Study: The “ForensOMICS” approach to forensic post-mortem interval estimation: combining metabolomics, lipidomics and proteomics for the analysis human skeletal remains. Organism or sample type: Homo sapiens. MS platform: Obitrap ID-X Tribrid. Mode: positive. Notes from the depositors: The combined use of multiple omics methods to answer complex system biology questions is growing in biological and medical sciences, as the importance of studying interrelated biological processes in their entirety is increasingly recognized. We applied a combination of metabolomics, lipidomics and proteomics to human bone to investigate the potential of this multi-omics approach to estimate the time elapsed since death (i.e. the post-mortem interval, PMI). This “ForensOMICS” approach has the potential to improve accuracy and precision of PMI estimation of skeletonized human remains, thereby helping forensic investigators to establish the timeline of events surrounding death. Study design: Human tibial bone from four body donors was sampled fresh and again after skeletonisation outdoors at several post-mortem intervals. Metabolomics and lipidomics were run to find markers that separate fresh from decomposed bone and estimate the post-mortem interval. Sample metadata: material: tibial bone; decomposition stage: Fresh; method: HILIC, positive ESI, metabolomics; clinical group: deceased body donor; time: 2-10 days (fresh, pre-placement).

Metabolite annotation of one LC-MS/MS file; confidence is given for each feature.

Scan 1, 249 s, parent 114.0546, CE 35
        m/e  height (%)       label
     55.018         5.0 C3H3O+ (C2H5NO lost)
     86.060       100.0 C4H8NO+ (CO lost)
    114.054         5.6 C5H8NO2+ precursor
-> Ion formula C5H8NO2+; adduct and structure open.
Chance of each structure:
  5-aminolevulinic acid, NCC(=O)CCC(=O)O as [M+H-H2O]+ (0.22)
  N=C1CCCC(=O)O1 as [M+H]+ (in silico) (0.08)
  Glutarimide, O=C1CCCC(=O)N1 as [M+H]+ (0.07)
  not listed (0.63)

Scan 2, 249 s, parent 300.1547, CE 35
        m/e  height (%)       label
     70.065       100.0    C4H8N+
     72.080        25.5   C4H10N+
     89.059        94.7   C4H9O2+
    100.075        24.8  C5H10NO+
    116.070        83.5 C5H10NO2+
    133.085        41.0  C6H13O3+
    173.092        74.0 C7H13N2O3+
    177.112        17.3  C8H17O4+
    187.107        29.8 C8H15N2O3+
    282.144        53.5 C13H20N3O4+ (H2O lost)
    283.174        21.8
-> C13H22N3O5+; most likely C13H21N3O5 as [M+H]+. No structure assigned. Likely class: Carboxylic acids and derivatives.
Chance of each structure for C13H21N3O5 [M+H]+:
  CC(C)C(NC=O)C(=O)NCC(=O)N1CCCC1C(=O)O (in silico) (0.17)
  not listed (0.83)

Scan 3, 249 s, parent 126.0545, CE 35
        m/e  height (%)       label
     53.038         8.6 C4H5+ (C2H3NO2 lost)
     54.034         3.0 C3H4N+ (C3H4O2 lost)
     55.018         1.6 C3H3O+ (C3H5NO lost)
     55.054         1.7 C4H7+ (C2HNO2 lost)
     56.049         7.0 C3H6N+ (C3H2O2 lost)
     57.033         2.6 C3H5O+ (C3H3NO lost)
     58.065         1.4
     68.997         1.4 C3HO2+ (C3H7N lost)
     70.065         3.9 C4H8N+ (C2O2 lost)
     71.012         8.1 C3H3O2+ (C3H5N lost)
     80.049         4.0 C5H6N+ (CH2O2 lost)
     81.033         6.1 C5H5O+ (CH3NO lost)
     84.081         2.0
     98.060         1.7 C5H8NO+ (CO lost)
    108.044         1.6 C6H6NO+ (H2O lost)
    109.028         3.3 C6H5O2+ (NH3 lost)
    123.142         0.9
    126.054       100.0 C6H8NO2+ precursor
-> C6H8NO2+; most likely C6H7NO2 as [M+H]+. No structure assigned.
Chance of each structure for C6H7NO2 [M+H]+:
  2-methyl-4H-1,4-oxazepin-5-one, CC1=CNC(=O)C=CO1 (0.06)
  Cc1occc(=O)c1N (in silico) (0.04)
  Cc1c(N)occc1=O (in silico) (0.03)
  not listed (0.87)

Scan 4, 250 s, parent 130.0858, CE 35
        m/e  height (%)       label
     57.070        14.8 C4H9+ (C2H3NO2 lost)
     70.065       100.0 C4H8N+ (C2H4O2 lost)
     74.096         8.7 C4H12N+ (C2O2 lost)
     84.080         2.3
     88.112        57.2
    130.086         8.3 C6H12NO2+ precursor
-> C6H12NO2+; most likely C6H11NO2 as [M+H]+. No structure assigned.

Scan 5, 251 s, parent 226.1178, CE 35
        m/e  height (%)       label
     66.052        11.9
     68.049        15.7    C4H6N+
     74.947        11.0
     86.060        21.2   C4H8NO+
    134.004        14.1
    181.097        62.3 C9H13N2O2+ (CH3NO lost)
    199.811        10.8
    209.091       100.0 C10H13N2O3+ (NH3 lost)
    218.132        14.2
    226.118        14.1 C10H16N3O3+ precursor
-> C10H16N3O3+; most likely C10H15N3O3 as [M+H]+. No structure assigned. Likely class: Carboxylic acids and derivatives.

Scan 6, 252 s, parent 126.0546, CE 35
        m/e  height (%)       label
     53.038         9.6 C4H5+ (C2H3NO2 lost)
     54.034         4.0 C3H4N+ (C3H4O2 lost)
     55.018         1.4 C3H3O+ (C3H5NO lost)
     55.054         2.8 C4H7+ (C2HNO2 lost)
     56.049         6.0 C3H6N+ (C3H2O2 lost)
     57.033         2.8 C3H5O+ (C3H3NO lost)
     68.997         2.0 C3HO2+ (C3H7N lost)
     70.065         4.2 C4H8N+ (C2O2 lost)
     71.012         6.1 C3H3O2+ (C3H5N lost)
     80.049         3.7 C5H6N+ (CH2O2 lost)
     81.033         5.8 C5H5O+ (CH3NO lost)
     84.044         1.2 C4H6NO+ (C2H2O lost)
     84.080         2.0
     98.060         1.9 C5H8NO+ (CO lost)
    108.044         2.9 C6H6NO+ (H2O lost)
    109.028         2.2 C6H5O2+ (NH3 lost)
    126.054       100.0 C6H8NO2+ precursor
-> Ion formula C6H8NO2+; adduct and structure open.

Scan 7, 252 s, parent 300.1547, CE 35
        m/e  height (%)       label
     70.065        73.1    C4H8N+
     72.080        58.9   C4H10N+
     89.059        95.2   C4H9O2+
     90.996        13.7
    100.075        31.2  C5H10NO+
    116.070       100.0 C5H10NO2+
    127.057        13.2
    128.070        14.4 C6H10NO2+
    133.086        37.1  C6H13O3+
    173.091        91.3 C7H13N2O3+
    184.052        11.8 C12H8O2+•
    190.055        14.4
    282.144        66.1 C13H20N3O4+ (H2O lost)
    283.174        30.1
-> C13H22N3O5+; most likely C13H21N3O5 as [M+H]+. No structure assigned. Likely class: Carboxylic acids and derivatives.
Chance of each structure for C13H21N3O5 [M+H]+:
  CC(C)C(NC=O)C(=O)NCC(=O)N1CCCC1C(=O)O (in silico) (0.17)
  not listed (0.83)

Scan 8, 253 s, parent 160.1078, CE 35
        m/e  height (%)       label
     59.049        59.2    C3H7O+
     69.033         3.3
     86.060        13.4 C4H8NO+ (C2H6N2O lost)
    101.059       100.0 C5H9O2+ (CH5N3 lost)
    118.086         5.7 C5H12NO2+ (CH2N2 lost)
    128.081         3.5
    160.108        30.9 C6H14N3O2+ precursor
-> C6H14N3O2+; most likely C6H13N3O2 as [M+H]+. No structure assigned. Likely class: Carboxylic acids and derivatives.
Chance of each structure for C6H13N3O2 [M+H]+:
  Guanidinobutyric acid methyl ester, COC(=O)CCCNC(=N)N (0.49)
  not listed (0.51)

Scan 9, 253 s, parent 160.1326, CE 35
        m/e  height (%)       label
     59.049        60.3    C3H7O+
     60.080         3.0
     69.033         4.1 C4H5O+ (C4H13NO lost)
     83.049         6.2 C5H7O+ (C3H11NO lost)
     86.060        15.2 C4H8NO+ (C4H10O lost)
    101.059       100.0 C5H9O2+ (C3H9N lost)
    102.091         2.8
    118.086         5.3 C5H12NO2+ (C3H6 lost)
    128.081         3.3
    160.133         3.0 C8H18NO2+ precursor
-> Ion formula C8H18NO2+; adduct and structure open.

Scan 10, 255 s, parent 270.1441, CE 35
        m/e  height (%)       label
     68.049        34.2    C4H6N+
     72.080        79.8   C4H10N+
     86.060        63.5   C4H8NO+
     94.981        19.3
     95.880        23.4
    112.982        18.3
    114.055        74.9  C5H8NO2+
    124.955        20.7
    129.102        27.9 C6H13N2O+
    144.885        16.9
    147.135        19.7
    160.073        21.1
    160.901        18.6
    181.060        34.6 C8H9N2O3+ (C4H11NO lost)
    183.152        22.5
    221.039        20.7
    252.133       100.0 C12H18N3O3+ (H2O lost)
-> C12H20N3O4+; most likely C12H19N3O4 as [M+H]+. No structure assigned. Likely class: Carboxylic acids and derivatives.

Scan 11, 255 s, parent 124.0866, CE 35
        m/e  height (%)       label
     57.044        42.6 C2H5N2+ (C4H5N lost)
     67.041         5.0
     68.049        17.3 C4H6N+ (C2H4N2 lost)
     80.049         7.4 C5H6N+ (CH4N2 lost)
     82.065         7.6 C5H8N+ (CH2N2 lost)
     83.060         4.6 C4H7N2+ (C2H3N lost)
     84.048         2.7
     84.933         2.5
     92.037        20.5  C5H4N2+•
     93.044        15.0 C5H5N2+ (CH5N lost)
     96.044         5.6
     96.055        20.8 C4H6N3+ (C2H4 lost)
    107.060        51.1 C6H7N2+ (NH3 lost)
    112.039         7.1
    124.086       100.0 C6H10N3+ precursor
-> Ion formula C6H10N3+; adduct and structure open.

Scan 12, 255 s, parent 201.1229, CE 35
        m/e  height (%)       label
     59.060         2.8
     70.065       100.0    C4H8N+
    201.123         5.9 C9H17N2O3+ precursor
-> Ion formula C9H17N2O3+; adduct and structure open. Likely class: Carboxylic acids and derivatives.

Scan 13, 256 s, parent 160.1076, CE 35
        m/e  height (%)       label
     55.054         2.0
     59.049        49.3    C3H7O+
     60.080         9.2   C3H10N+
     69.033         3.6
     83.049        20.2 C5H7O+ (CH7N3O lost)
     86.060        12.5 C4H8NO+ (C2H6N2O lost)
    101.059       100.0 C5H9O2+ (CH5N3 lost)
    102.091        10.1 C5H12NO+ (CH2N2O lost)
    111.055         2.1
    118.086         3.8
    128.081         2.8
    160.107        25.7 C6H14N3O2+ precursor
-> C6H14N3O2+; most likely C6H13N3O2 as [M+H]+. No structure assigned. Likely class: Carboxylic acids and derivatives.
Chance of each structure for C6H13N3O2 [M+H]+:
  Guanidinobutyric acid methyl ester, COC(=O)CCCNC(=N)N (0.48)
  not listed (0.52)

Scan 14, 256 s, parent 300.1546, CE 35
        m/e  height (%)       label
     59.066        10.2
     70.065        46.6    C4H8N+
     72.080        21.5   C4H10N+
     89.059        51.2   C4H9O2+
    100.075        12.4  C5H10NO+
    116.070       100.0 C5H10NO2+
    132.136        11.3
    133.085        36.6  C6H13O3+
    173.091        60.0 C7H13N2O3+
    201.766        10.8
    282.144        68.5 C13H20N3O4+ (H2O lost)
    283.174        19.0
-> C13H22N3O5+; most likely C13H21N3O5 as [M+H]+. No structure assigned. Likely class: Carboxylic acids and derivatives.
Chance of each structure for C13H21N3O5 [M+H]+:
  CC(C)C(NC=O)C(=O)NCC(=O)N1CCCC1C(=O)O (in silico) (0.17)
  not listed (0.83)

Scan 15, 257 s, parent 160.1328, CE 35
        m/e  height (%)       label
     58.065         3.0
     59.049        50.3    C3H7O+
     60.080        11.8   C3H10N+
     69.033         2.2
     83.049        20.6 C5H7O+ (C3H11NO lost)
     86.060        10.9 C4H8NO+ (C4H10O lost)
    101.059       100.0 C5H9O2+ (C3H9N lost)
    102.091         7.6 C5H12NO+ (C3H6O lost)
    111.055         2.2
    118.086         4.1 C5H12NO2+ (C3H6 lost)
    128.081         2.4
    160.133         8.2 C8H18NO2+ precursor
-> Ion formula C8H18NO2+; adduct and structure open.

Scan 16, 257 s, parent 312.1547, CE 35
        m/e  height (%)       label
     59.012        11.2   C2H3O2+
     86.096       100.0   C5H12N+
    114.055        22.4  C5H8NO2+
    142.049        32.9  C6H8NO3+
    240.909        11.1
    298.676        13.7
-> Ion formula probably C14H22N3O5+.

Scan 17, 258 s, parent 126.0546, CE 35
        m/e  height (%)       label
     53.038         9.8 C4H5+ (C2H3NO2 lost)
     54.034         5.0 C3H4N+ (C3H4O2 lost)
     54.035         1.0
     55.018         1.3 C3H3O+ (C3H5NO lost)
     55.054         2.4 C4H7+ (C2HNO2 lost)
     56.049         6.6 C3H6N+ (C3H2O2 lost)
     57.033         3.0 C3H5O+ (C3H3NO lost)
     58.065         1.5
     68.997         1.4 C3HO2+ (C3H7N lost)
     70.065         3.8 C4H8N+ (C2O2 lost)
     71.012         6.4 C3H3O2+ (C3H5N lost)
     80.049         3.9 C5H6N+ (CH2O2 lost)
     81.033         5.7 C5H5O+ (CH3NO lost)
     84.080         1.1
     98.060         2.7 C5H8NO+ (CO lost)
    108.044         3.2 C6H6NO+ (H2O lost)
    109.028         2.1 C6H5O2+ (NH3 lost)
    126.054       100.0 C6H8NO2+ precursor
-> Ion formula C6H8NO2+; adduct and structure open.

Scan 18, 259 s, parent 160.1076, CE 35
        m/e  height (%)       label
     59.049        60.6    C3H7O+
     60.081         7.3   C3H10N+
     65.920         3.4
     69.033         5.1 C4H5O+ (C2H9N3O lost)
     78.106         3.2
     82.896         3.5
     83.049        10.0 C5H7O+ (CH7N3O lost)
     86.060        12.6 C4H8NO+ (C2H6N2O lost)
     92.052         4.1
     93.036         4.1
    101.059       100.0 C5H9O2+ (CH5N3 lost)
    102.091         4.4 C5H12NO+ (CH2N2O lost)
    111.055         4.6 C5H7N2O+ (CH7NO lost)
    118.086         4.7 C5H12NO2+ (CH2N2 lost)
    131.084         3.2
    160.108        27.5 C6H14N3O2+ precursor
-> C6H14N3O2+; most likely C6H13N3O2 as [M+H]+. No structure assigned. Likely class: Carboxylic acids and derivatives.
Chance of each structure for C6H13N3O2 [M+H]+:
  Guanidinobutyric acid methyl ester, COC(=O)CCCNC(=N)N (0.49)
  not listed (0.51)

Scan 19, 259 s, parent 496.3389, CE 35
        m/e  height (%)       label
     86.096        17.9   C5H12N+
     89.059        11.6
    104.107        68.2  C5H14NO+
    124.999         8.1  C2H6O4P+
    133.086         7.6
    172.874         3.4
    173.112         3.3
    184.073       100.0 C5H15NO4P+
    237.189         2.9
    243.789         3.3
    283.174         9.9
    322.677         3.2
    381.801         4.2
    478.328        15.9 C24H49NO6P+ (H2O lost)
    496.339        63.1 C24H51NO7P+ precursor
-> [M+H]+ of LPC 16:0, C24H50NO7P (rule-based lipid annotation).

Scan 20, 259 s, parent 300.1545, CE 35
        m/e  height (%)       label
     70.065        26.7    C4H8N+
     72.081        23.4   C4H10N+
     89.059        72.9   C4H9O2+
     99.980        14.7
    100.075        32.6  C5H10NO+
    116.070       100.0 C5H10NO2+
    133.085        45.7  C6H13O3+
    153.914        13.4
    173.091        50.2 C7H13N2O3+
    261.168        13.3
    263.067        12.9
    268.899        14.4
    282.145        46.6
    283.175        38.7
-> C13H22N3O5+; most likely C13H21N3O5 as [M+H]+. No structure assigned.
Chance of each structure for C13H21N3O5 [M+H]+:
  CC(C)C(NC=O)C(=O)NCC(=O)N1CCCC1C(=O)O (in silico) (0.17)
  not listed (0.83)
